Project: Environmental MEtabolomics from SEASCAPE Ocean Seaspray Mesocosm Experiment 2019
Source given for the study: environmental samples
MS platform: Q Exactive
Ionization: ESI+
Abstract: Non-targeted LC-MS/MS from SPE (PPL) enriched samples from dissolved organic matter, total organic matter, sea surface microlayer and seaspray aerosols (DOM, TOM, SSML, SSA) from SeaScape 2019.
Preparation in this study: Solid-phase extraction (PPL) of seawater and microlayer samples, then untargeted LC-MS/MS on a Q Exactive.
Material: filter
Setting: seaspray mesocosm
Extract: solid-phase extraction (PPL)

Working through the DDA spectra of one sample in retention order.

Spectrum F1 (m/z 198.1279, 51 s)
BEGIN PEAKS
productMz = 91.0541 h = 100 assignment = C7H7+ (loss of C7H9N)
productMz = 106.0651 h = 4
productMz = 136.1199 h = 2
productMz = 138.0909 h = 2
productMz = 180.1103 h = 2
productMz = 181.1013 h = 7 assignment = C14H13+ (loss of NH3)
productMz = 198.1274 h = 28 assignment = C14H16N+ (precursor)
END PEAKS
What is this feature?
The ion is C14H16N+. Likely class: Benzene and substituted derivatives. Confidence 1.00.

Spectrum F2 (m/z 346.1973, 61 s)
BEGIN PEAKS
productMz = 140.0708 h = 9 assignment = C7H10NO2+
productMz = 154.0865 h = 4
productMz = 158.0813 h = 100 assignment = C7H12NO3+ (loss of C8H16N2O3)
productMz = 172.0969 h = 10 assignment = C8H14NO3+ (loss of C7H14N2O3)
productMz = 189.1234 h = 2
productMz = 229.1546 h = 7 assignment = C11H21N2O3+ (loss of C4H7NO3)
productMz = 246.1809 h = 7 assignment = C11H24N3O3+ (loss of C4H4O3)
productMz = 328.1871 h = 13 assignment = C15H26N3O5+ (loss of H2O)
productMz = 329.1707 h = 4
productMz = 346.1975 h = 74 assignment = C15H28N3O6+ (precursor)
END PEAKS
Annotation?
Likely formula C15H27N3O6 ([M+H]+, ion C15H28N3O6+). Confidence 0.99.
Ranked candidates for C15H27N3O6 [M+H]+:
- O=C(O)CCC(=O)NCCCCNCCCNC(=O)CCC(=O)O (in silico): 22%
- none of these: 78%

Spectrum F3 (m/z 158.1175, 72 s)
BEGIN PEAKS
productMz = 95.0853 h = 10 assignment = C7H11+ (loss of CH5NO2)
productMz = 97.0074 h = 5
productMz = 106.9919 h = 3
productMz = 109.0885 h = 6
productMz = 112.1119 h = 62 assignment = C7H14N+ (loss of CH2O2)
productMz = 113.0960 h = 2
productMz = 122.0964 h = 7 assignment = C8H12N+ (loss of 2 H2O)
productMz = 123.0805 h = 1
productMz = 125.0024 h = 16
productMz = 141.0910 h = 11 assignment = C8H13O2+ (loss of NH3)
productMz = 158.1174 h = 100 assignment = C8H16NO2+ (precursor)
END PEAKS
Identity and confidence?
Likely formula C8H15NO2 ([M+H]+, ion C8H16NO2+). Likely class: Carboxylic acids and derivatives. Confidence 0.95.

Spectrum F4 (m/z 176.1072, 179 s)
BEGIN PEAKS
productMz = 120.0804 h = 1 assignment = C8H10N+ (loss of C3H4O)
productMz = 130.0642 h = 1 assignment = C9H8N+ (loss of C2H6O)
productMz = 131.0855 h = 4 assignment = C10H11+ (loss of CH3NO)
productMz = 134.0597 h = 1 assignment = C8H8NO+ (loss of C3H6)
productMz = 147.8803 h = 1
productMz = 148.0752 h = 1 assignment = C9H10NO+ (loss of C2H4)
productMz = 148.1111 h = 1 assignment = C10H14N+ (loss of CO)
productMz = 156.1431 h = 1
productMz = 158.0592 h = 1
productMz = 159.0800 h = 1 assignment = C11H11O+ (loss of NH3)
productMz = 161.0835 h = 11 assignment = C10H11NO+•
productMz = 176.1069 h = 100 assignment = C11H14NO+ (precursor)
END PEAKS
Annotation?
Likely formula C11H13NO ([M+H]+, ion C11H14NO+). Confidence 0.72.

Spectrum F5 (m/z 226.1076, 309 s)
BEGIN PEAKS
productMz = 151.0994 h = 18 assignment = C9H13NO+•
productMz = 152.1068 h = 3
productMz = 162.0913 h = 4 assignment = C10H12NO+ (loss of CH2O2 + H2O)
productMz = 164.1070 h = 3
productMz = 180.1022 h = 100 assignment = C10H14NO2+ (loss of CH2O2)
productMz = 190.0865 h = 47 assignment = C11H12NO2+ (loss of 2 H2O)
productMz = 208.0604 h = 2
productMz = 208.0970 h = 16 assignment = C11H14NO3+ (loss of H2O)
productMz = 226.1074 h = 75 assignment = C11H16NO4+ (precursor)
END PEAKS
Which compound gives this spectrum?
Likely formula C11H15NO4 ([M+H]+, ion C11H16NO4+). Confidence 0.99.

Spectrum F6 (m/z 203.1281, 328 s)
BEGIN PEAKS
productMz = 55.0540 h = 1
productMz = 57.0698 h = 21 assignment = C4H9+ (loss of C6H10O4)
productMz = 71.0490 h = 6 assignment = C4H7O+ (loss of C6H12O3)
productMz = 83.0490 h = 14 assignment = C5H7O+ (loss of C5H12O3)
productMz = 85.0647 h = 5 assignment = C5H9O+ (loss of C5H10O3)
productMz = 101.0595 h = 7 assignment = C5H9O2+ (loss of C5H10O2)
productMz = 103.0752 h = 7 assignment = C5H11O2+ (loss of C5H8O2)
productMz = 105.0085 h = 1
productMz = 133.1008 h = 1
productMz = 143.0847 h = 1
productMz = 147.0792 h = 1
productMz = 155.1068 h = 7 assignment = C9H15O2+ (loss of CH4O2)
productMz = 157.1003 h = 2
productMz = 161.0947 h = 1
productMz = 175.0739 h = 1
productMz = 175.1109 h = 1
productMz = 185.0944 h = 1
productMz = 203.1279 h = 100 assignment = C10H19O4+ (precursor)
END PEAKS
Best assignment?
The ion is C10H19O4+. Confidence 1.00.

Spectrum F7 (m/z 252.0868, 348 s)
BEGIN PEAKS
productMz = 134.0964 h = 20 assignment = C9H12N+ (loss of C3H2O5)
productMz = 161.0836 h = 3
productMz = 162.0913 h = 100 assignment = C10H12NO+ (loss of C2H2O4)
productMz = 179.0941 h = 14 assignment = C10H13NO2+•
productMz = 180.1018 h = 17 assignment = C10H14NO2+ (loss of C2O3)
productMz = 188.0702 h = 4
productMz = 190.0865 h = 18 assignment = C11H12NO2+ (loss of CH2O3)
productMz = 206.0812 h = 6 assignment = C11H12NO3+ (loss of CH2O2)
productMz = 216.0653 h = 8 assignment = C12H10NO3+ (loss of 2 H2O)
END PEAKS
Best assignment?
Likely formula C12H13NO5 ([M+H]+, ion C12H14NO5+). Confidence 0.95.

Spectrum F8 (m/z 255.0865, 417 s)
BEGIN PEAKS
productMz = 149.0235 h = 64 assignment = C8H5O3+ (loss of C4H10O3)
productMz = 153.0897 h = 2
productMz = 191.1077 h = 3
productMz = 193.0497 h = 100 assignment = C10H9O4+ (loss of C2H6O2)
productMz = 199.1098 h = 3
productMz = 237.0925 h = 2
productMz = 237.1292 h = 3
END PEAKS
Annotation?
Likely formula C12H14O6 ([M+H]+, ion C12H15O6+). Confidence 0.90.
Ranked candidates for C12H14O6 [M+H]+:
- Bis(2-Hydroxyethyl) terephthalate, O=C(OCCO)c1ccc(C(=O)OCCO)cc1: 16%
- 4-[2-(2-hydroxyethoxy)ethoxycarbonyl]benzoic acid, O=C(O)c1ccc(C(=O)OCCOCCO)cc1: 6%
- bis(2-hydroxyethyl) benzene-1,2-dicarboxylate, O=C(OCCO)c1ccccc1C(=O)OCCO: 4%
- bis(1-hydroxyethyl) benzene-1,2-dicarboxylate, CC(O)OC(=O)c1ccccc1C(=O)OC(C)O: 4%
- none of these: 70%

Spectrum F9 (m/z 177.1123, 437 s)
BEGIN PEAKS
productMz = 91.0541 h = 6 assignment = C7H7+ (loss of CH10O4)
productMz = 93.0698 h = 4 assignment = C7H9+ (loss of CH8O4)
productMz = 103.0389 h = 100 assignment = C4H7O3+ (loss of C4H10O)
productMz = 107.0852 h = 7
productMz = 117.0706 h = 4
productMz = 121.0498 h = 6 assignment = C4H9O4+ (loss of C4H8)
productMz = 121.0649 h = 8
productMz = 121.1013 h = 10
productMz = 131.0853 h = 17
productMz = 135.0806 h = 10
productMz = 135.1165 h = 4
productMz = 149.0239 h = 18
productMz = 149.0599 h = 7
productMz = 149.0960 h = 24
productMz = 149.1327 h = 4
productMz = 153.9385 h = 4
productMz = 159.0810 h = 16
productMz = 159.1170 h = 12
END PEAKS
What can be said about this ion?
Likely formula C8H16O4 ([M+H]+, ion C8H17O4+). Confidence 0.96.
Ranked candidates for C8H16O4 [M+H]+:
- (2-butoxyethoxy)acetic acid, CCCCOCCOCC(=O)O: 18%
- 2-butoxyethyl 2-hydroxyacetate, CCCCOCCOC(=O)CO: 3%
- none of these: 79%

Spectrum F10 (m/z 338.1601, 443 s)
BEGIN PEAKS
productMz = 69.0334 h = 4 assignment = C4H5O+
productMz = 87.0439 h = 40 assignment = C4H7O2+
productMz = 93.0695 h = 2
productMz = 95.0854 h = 4
productMz = 115.0389 h = 44 assignment = C5H7O3+
productMz = 121.0645 h = 2
productMz = 123.0802 h = 6 assignment = C8H11O+
productMz = 124.0757 h = 25 assignment = C7H10NO+
productMz = 133.0647 h = 6 assignment = C9H9O+
productMz = 142.0863 h = 68 assignment = C7H12NO2+ (loss of C10H12O4)
productMz = 151.0755 h = 30 assignment = C9H11O2+ (loss of C8H13NO4)
productMz = 169.0860 h = 16 assignment = C9H13O3+ (loss of C8H11NO3)
productMz = 179.0703 h = 6 assignment = C10H11O3+ (loss of C7H13NO3)
productMz = 197.0809 h = 100 assignment = C10H13O4+ (loss of C7H11NO2)
productMz = 292.1538 h = 2
productMz = 338.1604 h = 5 assignment = C17H24NO6+ (precursor)
END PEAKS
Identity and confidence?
Likely formula C17H23NO6 ([M+H]+, ion C17H24NO6+). Confidence 0.79.

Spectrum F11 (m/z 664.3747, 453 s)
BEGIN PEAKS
productMz = 87.0438 h = 11 assignment = C4H7O2+
productMz = 89.0594 h = 13 assignment = C4H9O2+
productMz = 103.0387 h = 100 assignment = C4H7O3+
productMz = 103.0751 h = 5 assignment = C5H11O2+
productMz = 131.0703 h = 7 assignment = C6H11O3+
productMz = 133.0857 h = 11 assignment = C6H13O3+
productMz = 147.0650 h = 8 assignment = C6H11O4+
productMz = 207.1232 h = 2
END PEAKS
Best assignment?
Likely formula C28H54O16 ([M+NH4]+, ion C28H58NO16+). Confidence 0.97.
Ranked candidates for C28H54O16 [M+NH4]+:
- COC(=O)CCOCCOCCOCCOCCOCCOCCOCCOCCOCCOCCOCCOCC(=O)O: 23%
- CC(=O)OCCOCCOCCOCCOCCOCCOCCOCCOCCOCCOCCOCCOCC(=O)O: 11%
- COC(=O)COCCOCCOCCOCCOCCOCCOCCOCCOCCOCCOCCOCC(=O)OC: 9%
- COC(=O)CCOCCOCCOCCOCCOCCOCCOCCOCCOCCOCCOCCOC(=O)OC (in silico): 3%
- none of these: 54%

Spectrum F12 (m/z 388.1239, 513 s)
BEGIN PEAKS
productMz = 103.0389 h = 5 assignment = C4H7O3+
productMz = 149.0234 h = 77 assignment = C8H5O3+
productMz = 193.0496 h = 32 assignment = C10H9O4+ (loss of C6H13NO6)
productMz = 269.0657 h = 100 assignment = C12H13O7+ (loss of C4H9NO3)
productMz = 295.0814 h = 7 assignment = C14H15O7+ (loss of C2H7NO3)
END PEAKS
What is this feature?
Likely formula C16H18O10 ([M+NH4]+, ion C16H22NO10+). Confidence 0.97.

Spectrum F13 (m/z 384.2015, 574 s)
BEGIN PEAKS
productMz = 79.0538 h = 6 assignment = C6H7+
productMz = 88.0390 h = 6 assignment = C3H6NO2+
productMz = 93.0695 h = 12 assignment = C7H9+
productMz = 96.0441 h = 7 assignment = C5H6NO+
productMz = 107.0488 h = 36 assignment = C7H7O+
productMz = 107.0853 h = 15 assignment = C8H11+
productMz = 114.0546 h = 7 assignment = C5H8NO2+
productMz = 121.1008 h = 20 assignment = C9H13+
productMz = 128.0701 h = 9 assignment = C6H10NO2+
productMz = 131.0853 h = 6 assignment = C10H11+
productMz = 146.0809 h = 12 assignment = C6H12NO3+
productMz = 149.0959 h = 100 assignment = C10H13O+
productMz = 182.0808 h = 5 assignment = C9H12NO3+
productMz = 186.0764 h = 7 assignment = C8H12NO4+ (loss of C11H18O3)
productMz = 200.0913 h = 6 assignment = C9H14NO4+ (loss of C10H16O3)
productMz = 204.0865 h = 22 assignment = C8H14NO5+ (loss of C11H16O2)
productMz = 218.1022 h = 23 assignment = C9H16NO5+ (loss of C10H14O2)
productMz = 236.1108 h = 4
END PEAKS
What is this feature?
The ion is C19H30NO7+. Confidence 0.95.

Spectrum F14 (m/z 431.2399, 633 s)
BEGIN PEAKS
productMz = 55.0542 h = 16 assignment = C4H7+
productMz = 71.0489 h = 11 assignment = C4H7O+
productMz = 81.0696 h = 10 assignment = C6H9+
productMz = 98.9839 h = 36 assignment = H4O4P+
productMz = 99.0438 h = 10 assignment = C5H7O2+
productMz = 101.0956 h = 10 assignment = C6H13O+
productMz = 121.0648 h = 10 assignment = C8H9O+
productMz = 124.9999 h = 23 assignment = C2H6O4P+
productMz = 135.0802 h = 14 assignment = C9H11O+
productMz = 143.0104 h = 100 assignment = C2H8O5P+
productMz = 155.0104 h = 10 assignment = C3H8O5P+
productMz = 181.0856 h = 31 assignment = C10H13O3+
productMz = 182.0890 h = 28
productMz = 187.0363 h = 38 assignment = C4H12O6P+
productMz = 197.0573 h = 16 assignment = C6H14O5P+
productMz = 199.0732 h = 14 assignment = C6H16O5P+
productMz = 241.0833 h = 24 assignment = C8H18O6P+ (loss of C10H22O3)
productMz = 243.0985 h = 23 assignment = C8H20O6P+ (loss of C10H20O3)
END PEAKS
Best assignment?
Likely formula C18H39O9P ([M+H]+, ion C18H40O9P+). Likely class: Organic phosphoric acids and derivatives. Confidence 0.90.

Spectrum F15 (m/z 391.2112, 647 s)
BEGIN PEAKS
productMz = 95.0488 h = 38 assignment = C6H7O+
productMz = 121.0645 h = 21 assignment = C8H9O+
productMz = 123.0801 h = 26 assignment = C8H11O+
productMz = 147.0800 h = 27 assignment = C10H11O+
productMz = 149.0232 h = 89 assignment = C8H5O3+
productMz = 149.0961 h = 27 assignment = C10H13O+
productMz = 151.0753 h = 60 assignment = C9H11O2+
productMz = 159.0803 h = 17 assignment = C11H11O+
productMz = 161.0953 h = 21 assignment = C11H13O+
productMz = 165.0907 h = 19 assignment = C10H13O2+
productMz = 169.0857 h = 100 assignment = C9H13O3+
productMz = 199.1118 h = 24 assignment = C14H15O+ (loss of C8H16O5)
productMz = 203.1070 h = 18 assignment = C13H15O2+ (loss of C9H16O4)
productMz = 217.1222 h = 41 assignment = C14H17O2+ (loss of C8H14O4)
productMz = 259.1307 h = 17
productMz = 355.1891 h = 20
productMz = 373.1996 h = 32
productMz = 391.2078 h = 74 assignment = C22H31O6+ (precursor)
END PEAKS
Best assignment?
Likely formula C22H30O6 ([M+H]+, ion C22H31O6+). Confidence 0.91.

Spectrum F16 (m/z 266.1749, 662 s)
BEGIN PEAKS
productMz = 107.0854 h = 3
productMz = 121.1009 h = 3
productMz = 149.0959 h = 4 assignment = C10H13O+ (loss of C5H11NO2)
productMz = 150.0268 h = 2
productMz = 175.0754 h = 3
productMz = 208.0685 h = 4
productMz = 220.1695 h = 7 assignment = C14H22NO+ (loss of CH2O2)
productMz = 230.1538 h = 7 assignment = C15H20NO+ (loss of 2 H2O)
productMz = 248.1644 h = 100 assignment = C15H22NO2+ (loss of H2O)
productMz = 266.1740 h = 27 assignment = C15H24NO3+ (precursor)
END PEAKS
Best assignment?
The ion is C15H24NO3+. Confidence 1.00.

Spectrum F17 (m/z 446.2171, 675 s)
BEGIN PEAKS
productMz = 69.0332 h = 2
productMz = 70.0651 h = 5 assignment = C4H8N+
productMz = 87.0438 h = 9 assignment = C4H7O2+
productMz = 115.0388 h = 17 assignment = C5H7O3+
productMz = 123.0796 h = 2
productMz = 138.1277 h = 4
productMz = 151.0749 h = 10 assignment = C9H11O2+
productMz = 169.0858 h = 10 assignment = C9H13O3+
productMz = 179.0698 h = 3
productMz = 197.0808 h = 100 assignment = C10H13O4+
productMz = 250.1440 h = 11 assignment = C14H20NO3+ (loss of C10H12O4)
productMz = 329.1559 h = 2
productMz = 334.2020 h = 4
productMz = 446.2183 h = 5 assignment = C24H32NO7+ (precursor)
END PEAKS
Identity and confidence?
Formula C24H31NO7 ([M+H]+), rings plus double bonds: 10. No structure assigned.

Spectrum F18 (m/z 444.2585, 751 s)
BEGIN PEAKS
productMz = 59.0487 h = 2
productMz = 149.0232 h = 100 assignment = C8H5O3+
productMz = 150.0266 h = 49
productMz = 189.0545 h = 18 assignment = C11H9O3+
productMz = 190.0580 h = 16
productMz = 193.0495 h = 17 assignment = C10H9O4+
productMz = 194.0527 h = 13
productMz = 207.0651 h = 5 assignment = C11H11O4+
productMz = 233.0791 h = 3
productMz = 234.0833 h = 5
productMz = 270.1640 h = 3
productMz = 323.1465 h = 3
productMz = 341.0657 h = 12
productMz = 342.0690 h = 36
productMz = 360.0800 h = 4
productMz = 386.0950 h = 5
END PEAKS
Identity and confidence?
Likely formula C22H34O8 ([M+NH4]+, ion C22H38NO8+). Confidence 0.97.

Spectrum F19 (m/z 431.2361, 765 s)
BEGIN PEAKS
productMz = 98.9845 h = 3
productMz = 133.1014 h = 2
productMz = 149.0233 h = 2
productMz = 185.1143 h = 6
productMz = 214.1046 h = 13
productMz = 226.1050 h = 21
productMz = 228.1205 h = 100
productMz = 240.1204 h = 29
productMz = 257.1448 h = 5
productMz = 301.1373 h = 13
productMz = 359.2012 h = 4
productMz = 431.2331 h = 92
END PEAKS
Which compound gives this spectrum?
No annotation.

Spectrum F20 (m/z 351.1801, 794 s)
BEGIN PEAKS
productMz = 59.0490 h = 12 assignment = C3H7O+
productMz = 69.0697 h = 13 assignment = C5H9+
productMz = 149.0234 h = 100 assignment = C8H5O3+
productMz = 163.0391 h = 3
productMz = 207.0652 h = 26 assignment = C11H11O4+ (loss of C8H16O2)
productMz = 217.0860 h = 32 assignment = C13H13O3+ (loss of C6H14O3)
productMz = 235.0966 h = 2
productMz = 275.1278 h = 5 assignment = C16H19O4+ (loss of C3H8O2)
productMz = 351.1801 h = 13 assignment = C19H27O6+ (precursor)
END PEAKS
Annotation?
Ion formula probably C19H27O6+. Likely class: Benzene and substituted derivatives. Confidence 0.89.

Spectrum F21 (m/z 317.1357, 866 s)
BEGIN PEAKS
productMz = 109.0650 h = 1
productMz = 121.1013 h = 1
productMz = 125.0952 h = 1
productMz = 157.1009 h = 1
productMz = 171.0056 h = 3
productMz = 189.0153 h = 1
productMz = 245.0783 h = 23 assignment = C12H14NaO4+ (loss of C4H8O)
productMz = 246.0819 h = 3
productMz = 261.0729 h = 1 assignment = C12H14NaO5+ (loss of C4H8)
productMz = 271.2064 h = 1
productMz = 299.2009 h = 1
productMz = 315.2992 h = 1
productMz = 317.1357 h = 100 assignment = C16H22NaO5+ (precursor)
END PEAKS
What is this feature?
Likely formula C16H22O5 ([M+Na]+, ion C16H22NaO5+). Likely class: Benzene and substituted derivatives. Confidence 0.98.

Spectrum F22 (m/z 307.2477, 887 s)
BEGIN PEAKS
productMz = 57.0696 h = 11 assignment = C4H9+
productMz = 59.0489 h = 100 assignment = C3H7O+
productMz = 77.0593 h = 3
productMz = 95.0849 h = 2
productMz = 115.1118 h = 8 assignment = C7H15O+ (loss of C9H20O4)
productMz = 117.0909 h = 13 assignment = C6H13O2+ (loss of C10H22O3)
productMz = 149.0230 h = 7
productMz = 165.1272 h = 2
productMz = 173.1534 h = 6 assignment = C10H21O2+ (loss of C6H14O3)
productMz = 189.0549 h = 4
productMz = 249.0758 h = 15
productMz = 261.1269 h = 2
productMz = 267.0869 h = 8
productMz = 289.1785 h = 2
END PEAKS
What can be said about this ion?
Likely formula C16H34O5 ([M+H]+, ion C16H35O5+). Likely class: Organooxygen compounds. Confidence 0.96.
Ranked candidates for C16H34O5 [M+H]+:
- CCCCOCC(C)OCC(C)OCC(C)OCC(C)O: 30%
- 3-[3-[3-(3-butoxypropoxy)propoxy]propoxy]propan-1-ol, CCCCOCCCOCCCOCCCOCCCO: 24%
- 2-[2-[2-(2-butoxypropoxy)propoxy]propoxy]propan-1-ol, CCCCOC(C)COC(C)COC(C)COC(C)CO: 5%
- none of these: 41%

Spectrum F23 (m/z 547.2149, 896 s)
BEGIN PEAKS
productMz = 69.0697 h = 2 assignment = C5H9+
productMz = 149.0233 h = 8 assignment = C8H5O3+
productMz = 193.0495 h = 16 assignment = C10H9O4+
productMz = 217.0858 h = 12 assignment = C13H13O3+
productMz = 225.0733 h = 5 assignment = C9H14NaO5+
productMz = 255.0863 h = 12 assignment = C12H15O6+
productMz = 261.1112 h = 2 assignment = C15H17O4+
productMz = 277.0674 h = 2 assignment = C12H14NaO6+
productMz = 323.1487 h = 33 assignment = C17H23O6+
productMz = 324.1521 h = 6
productMz = 345.1308 h = 11 assignment = C17H22NaO6+
productMz = 346.1345 h = 2
productMz = 363.1413 h = 42 assignment = C17H24NaO7+ (loss of C9H12O4)
productMz = 364.1445 h = 7
productMz = 459.1612 h = 2 assignment = C22H28NaO9+ (loss of C4H8O2)
productMz = 461.1417 h = 48 assignment = C21H26NaO10+ (loss of C5H10O)
productMz = 462.1452 h = 11
productMz = 547.2148 h = 100 assignment = C26H36NaO11+ (precursor)
END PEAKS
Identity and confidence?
Likely formula C26H36O11 ([M+Na]+, ion C26H36NaO11+). Confidence 0.92.

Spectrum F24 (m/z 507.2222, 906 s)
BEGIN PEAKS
productMz = 69.0697 h = 11 assignment = C5H9+
productMz = 143.0338 h = 4 assignment = C6H7O4+
productMz = 149.0233 h = 41 assignment = C8H5O3+
productMz = 167.0332 h = 2
productMz = 189.0547 h = 5 assignment = C11H9O3+
productMz = 193.0495 h = 100 assignment = C10H9O4+
productMz = 199.0752 h = 2
productMz = 207.0652 h = 10 assignment = C11H11O4+
productMz = 217.0858 h = 18 assignment = C13H13O3+
productMz = 235.0965 h = 3
productMz = 253.1070 h = 27 assignment = C13H17O5+
productMz = 255.0863 h = 12 assignment = C12H15O6+
productMz = 261.1119 h = 17 assignment = C15H17O4+
productMz = 265.1061 h = 2
productMz = 279.1227 h = 53 assignment = C15H19O5+
productMz = 323.1488 h = 4 assignment = C17H23O6+ (loss of C9H12O4)
END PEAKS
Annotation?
Ion formula probably C26H35O10+. Confidence 0.75.

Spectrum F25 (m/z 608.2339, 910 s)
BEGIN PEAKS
productMz = 69.0697 h = 6 assignment = C5H9+
productMz = 149.0233 h = 100 assignment = C8H5O3+
productMz = 193.0495 h = 47 assignment = C10H9O4+
productMz = 199.0761 h = 5 assignment = C13H11O2+
productMz = 217.0858 h = 39 assignment = C13H13O3+
productMz = 255.0866 h = 13 assignment = C12H15O6+
productMz = 261.1120 h = 11 assignment = C15H17O4+
productMz = 269.0655 h = 21 assignment = C12H13O7+
productMz = 279.1220 h = 6 assignment = C15H19O5+
productMz = 323.1489 h = 20 assignment = C17H23O6+
productMz = 337.1280 h = 17 assignment = C17H21O7+
productMz = 341.0653 h = 19 assignment = C18H13O7+
productMz = 359.0752 h = 6 assignment = C18H15O8+
productMz = 383.1128 h = 15 assignment = C21H19O7+
productMz = 385.0913 h = 17 assignment = C20H17O8+
productMz = 401.1228 h = 12 assignment = C21H21O8+
productMz = 427.1384 h = 9 assignment = C23H23O8+ (loss of C6H15NO5)
productMz = 471.1647 h = 9 assignment = C25H27O9+ (loss of C4H11NO4)
END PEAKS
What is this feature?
Likely formula C29H34O13 ([M+NH4]+, ion C29H38NO13+). Confidence 0.94.

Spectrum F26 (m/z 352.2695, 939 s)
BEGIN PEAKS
productMz = 59.0489 h = 12 assignment = C3H7O+
productMz = 67.0540 h = 16 assignment = C5H7+
productMz = 69.0696 h = 5 assignment = C5H9+
productMz = 85.0646 h = 7 assignment = C5H9O+
productMz = 87.0438 h = 33 assignment = C4H7O2+
productMz = 89.0594 h = 12 assignment = C4H9O2+
productMz = 101.0959 h = 4
productMz = 103.0751 h = 100 assignment = C5H11O2+
productMz = 107.0700 h = 13 assignment = C4H11O3+
productMz = 119.0701 h = 6 assignment = C5H11O3+
productMz = 163.1326 h = 4 assignment = C8H19O3+ (loss of C9H19NO3)
END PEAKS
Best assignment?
Likely formula C17H34O6 ([M+NH4]+, ion C17H38NO6+). Likely class: Organooxygen compounds. Confidence 0.72.

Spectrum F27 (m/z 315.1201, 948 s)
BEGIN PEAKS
productMz = 93.0308 h = 1
productMz = 111.0414 h = 2 assignment = C4H8NaO2+
productMz = 171.0052 h = 3
productMz = 189.0155 h = 1
productMz = 245.0783 h = 23 assignment = C12H14NaO4+ (loss of C4H6O)
productMz = 246.0821 h = 3
productMz = 259.0575 h = 5 assignment = C12H12NaO5+ (loss of C4H8)
productMz = 260.0610 h = 1
productMz = 263.0893 h = 1
productMz = 315.1202 h = 100 assignment = C16H20NaO5+ (precursor)
END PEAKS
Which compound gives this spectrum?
Likely formula C16H20O5 ([M+Na]+, ion C16H20NaO5+). Likely class: Benzene and substituted derivatives. Confidence 0.96.
Ranked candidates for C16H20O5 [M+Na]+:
- CCCCOC(=O)c1ccccc1C(=O)OCC1(C)CO1 (in silico): 8%
- 2-O-butanoyl 1-O-butyl benzene-1,2-dicarboxylate, CCCCOC(=O)c1ccccc1C(=O)OC(=O)CCC: 7%
- none of these: 85%

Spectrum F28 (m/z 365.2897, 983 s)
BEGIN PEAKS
productMz = 57.0697 h = 11 assignment = C4H9+
productMz = 59.0489 h = 100 assignment = C3H7O+
productMz = 115.1115 h = 7 assignment = C7H15O+
productMz = 117.0908 h = 12 assignment = C6H13O2+
productMz = 173.1536 h = 5 assignment = C10H21O2+ (loss of C9H20O4)
END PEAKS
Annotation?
Likely formula C19H40O6 ([M+H]+, ion C19H41O6+). Likely class: Organooxygen compounds. Confidence 0.98.
Ranked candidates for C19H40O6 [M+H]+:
- 5,8,11,14-tetramethyl-4,7,10,13,16-pentaoxaicosan-2-ol, CCCCOCC(C)OCC(C)OCC(C)OCC(C)OCC(C)O: 8%
- CCCCOC(C)COC(C)COC(C)COC(C)COC(C)CO: 6%
- none of these: 86%

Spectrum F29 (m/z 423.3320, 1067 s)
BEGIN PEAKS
productMz = 57.0697 h = 14 assignment = C4H9+
productMz = 59.0490 h = 100 assignment = C3H7O+
productMz = 71.0852 h = 7 assignment = C5H11+
productMz = 81.0697 h = 4 assignment = C6H9+
productMz = 83.0851 h = 3
productMz = 85.1011 h = 10 assignment = C6H13+
productMz = 89.0596 h = 22 assignment = C4H9O2+
productMz = 95.0852 h = 3
productMz = 97.1008 h = 4
productMz = 109.1008 h = 3
productMz = 115.1118 h = 7 assignment = C7H15O+
productMz = 117.0908 h = 14 assignment = C6H13O2+
productMz = 121.1009 h = 4
productMz = 133.0860 h = 9 assignment = C6H13O3+
productMz = 173.1538 h = 7 assignment = C10H21O2+
productMz = 193.0508 h = 4
productMz = 237.0762 h = 3
productMz = 423.3322 h = 7 assignment = C22H47O7+ (precursor)
END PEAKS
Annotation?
Likely formula C22H46O7 ([M+H]+, ion C22H47O7+). Likely class: Organooxygen compounds. Confidence 0.93.
